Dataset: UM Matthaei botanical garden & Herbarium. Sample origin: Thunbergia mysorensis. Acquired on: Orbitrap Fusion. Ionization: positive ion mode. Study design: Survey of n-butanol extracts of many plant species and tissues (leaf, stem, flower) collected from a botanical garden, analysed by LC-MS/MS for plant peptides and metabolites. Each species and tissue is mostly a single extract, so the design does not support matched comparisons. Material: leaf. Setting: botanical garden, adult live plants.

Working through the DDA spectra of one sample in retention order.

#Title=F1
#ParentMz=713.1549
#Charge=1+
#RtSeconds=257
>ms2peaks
69.0341 3,
81.0339 2,
85.0288 13 = C4H5O2+,
97.0287 4 = C5H5O2+,
109.0285 4 = C6H5O2+,
127.0389 11 = C6H7O3+,
145.0496 6 = C6H9O4+,
159.0288 4 = C6H7O5+,
216.1233 2,
303.0494 100 = C15H11O7+,
465.1014 14 = C21H21O12+
END
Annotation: C30H33O20+; most likely C30H32O20 as [M+H]+. No structure assigned. Class: Flavonoids. Estimated probability 0.99.
Candidates for C30H32O20 [M+H]+, with the chance of each: O=C(O)CC(=O)OCC1OC(Oc2c(-c3ccc(OC4OC(CO)C(O)C(O)C4O)c(O)c3)oc3cc(O)cc(O)c3c2=O)C(O)C(O)C1O (0.13); O=C(O)CC(=O)OCC1OC(OCC2OC(Oc3c(-c4ccc(O)c(O)c4)oc4cc(O)cc(O)c4c3=O)C(O)C(O)C2O)C(O)C(O)C1O (in silico) (0.11); O=C(O)CC(=O)OCC1OC(Oc2c(-c3ccc(O)c(OC4OC(CO)C(O)C(O)C4O)c3)oc3cc(O)cc(O)c3c2=O)C(O)C(O)C1O (in silico) (0.03); something else (0.73)

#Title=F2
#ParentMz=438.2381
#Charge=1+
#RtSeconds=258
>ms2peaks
147.0439 21 = C9H7O2+,
204.1016 74 = C12H14NO2+,
218.1172 7,
221.1282 2 = C12H17N2O2+,
274.1905 2,
275.1747 6 = C16H23N2O2+,
292.2014 32 = C16H26N3O2+,
420.2271 2 = C25H30N3O3+,
421.2111 3 = C25H29N2O4+,
438.2380 100 = precursor
END
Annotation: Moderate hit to Dicoumaroyl Spermidine, O=C(C=Cc1ccc(O)cc1)NCCCCNCCCNC(=O)C=Cc1ccc(O)cc1; C25H31N3O4 as [M+H]+. The formula is firmer than the structure. Compound class: Benzene and substituted derivatives.

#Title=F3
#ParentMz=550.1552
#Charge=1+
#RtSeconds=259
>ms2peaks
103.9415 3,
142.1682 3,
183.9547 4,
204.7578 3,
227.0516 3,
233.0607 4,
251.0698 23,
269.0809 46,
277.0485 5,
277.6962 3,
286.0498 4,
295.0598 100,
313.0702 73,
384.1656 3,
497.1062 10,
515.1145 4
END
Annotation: Unknown.

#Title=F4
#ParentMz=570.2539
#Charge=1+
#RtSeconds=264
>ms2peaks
95.0493 7 = C6H7O+,
133.0647 9 = C9H9O+,
167.0701 33 = C9H11O3+,
175.0756 12 = C11H11O2+,
187.0753 8 = C12H11O2+,
199.0751 17 = C13H11O2+,
201.0907 20 = C13H13O2+,
211.0959 6 = C11H15O4+,
215.0700 25 = C13H11O3+,
239.1061 5 = C16H15O2+,
245.0956 8 = C18H13O+,
263.1068 7 = C18H15O2+,
267.1380 8 = C18H19O2+,
277.1220 100 = C19H17O2+,
295.1326 60 = C19H19O3+,
313.1424 5,
373.1624 8,
457.1852 8 = C25H29O8+
END
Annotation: C27H40NO12+; most likely C27H36O12 as [M+NH4]+. No structure assigned. Estimated probability 0.82.

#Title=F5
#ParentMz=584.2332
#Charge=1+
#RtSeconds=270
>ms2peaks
133.0648 8 = C9H9O+,
149.0593 17 = C9H9O2+,
161.0595 34 = C10H9O2+,
167.0701 17 = C9H11O3+,
177.0543 100 = C10H9O3+,
191.0698 11 = C11H11O3+,
192.0780 11 = C11H12O3+•,
193.0499 7 = C10H9O4+,
193.0857 49 = C11H13O3+,
195.0648 15 = C10H11O4+,
207.0649 16 = C11H11O4+,
209.0807 7 = C11H13O4+,
215.0701 9 = C13H11O3+,
225.0753 10 = C11H13O5+,
233.0806 8 = C13H13O4+,
337.1046 11,
369.1329 18,
387.1434 9 = C21H23O7+
END
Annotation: C27H38NO13+; most likely C27H34O13 as [M+NH4]+. No structure assigned. Class: Benzodioxanes. Estimated probability 1.00.
Candidates for C27H34O13 [M+NH4]+, with the chance of each: COc1cc(C=CCO)cc2c1OC(CO)C(c1cc(OC)c(OC3OC(CO)C(O)C(O)C3O)c(OC)c1)O2 (in silico) (0.15); something else (0.85)

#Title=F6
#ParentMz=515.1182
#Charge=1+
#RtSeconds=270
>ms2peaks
95.0492 2,
111.0443 5 = C6H7O2+,
139.0381 2,
223.0756 9 = C15H11O2+,
231.0284 4 = C12H7O5+,
233.0593 17 = C16H9O2+,
249.0556 2,
251.0699 42 = C16H11O3+,
269.0805 47 = C16H13O4+,
277.0497 10 = C17H9O4+,
295.0597 100 = C17H11O5+,
313.0702 68 = C17H13O6+,
323.0538 2,
341.0648 3,
451.1000 2,
469.1116 4 = C24H21O10+,
497.1081 24 = C25H21O11+,
515.1157 9 = precursor
END
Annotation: Composition C25H23O12+; not identified further. Estimated probability 0.99.

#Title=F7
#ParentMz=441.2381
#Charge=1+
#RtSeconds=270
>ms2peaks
147.0439 36 = C9H7O2+,
218.1173 83 = C13H16NO2+,
224.1276 7 = C12H18NO3+,
367.1633 2,
423.2274 2,
441.2381 100 = precursor
END
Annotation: C25H33N2O5+; most likely C25H32N2O5 as [M+H]+. No structure assigned. Estimated probability 0.79.

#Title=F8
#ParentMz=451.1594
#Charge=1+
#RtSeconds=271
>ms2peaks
95.0494 16 = C6H7O+,
97.0649 17 = C6H9O+,
139.0392 4,
161.0598 4 = C10H9O2+,
163.0388 20 = C9H7O3+,
189.0909 53 = C12H13O2+,
195.0809 5 = C14H11O+,
213.0911 16 = C14H13O2+,
215.0699 9 = C13H11O3+,
217.0857 10 = C13H13O3+,
231.1012 14 = C14H15O3+,
249.1122 13 = C14H17O4+,
259.0962 100 = C15H15O4+,
277.1069 31 = C15H17O5+,
287.0546 5 = C15H11O6+,
289.0633 13,
433.1488 7 = C22H25O9+,
451.1590 37 = precursor
END
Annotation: Composition C22H27O10+; not identified further. Estimated probability 1.00.
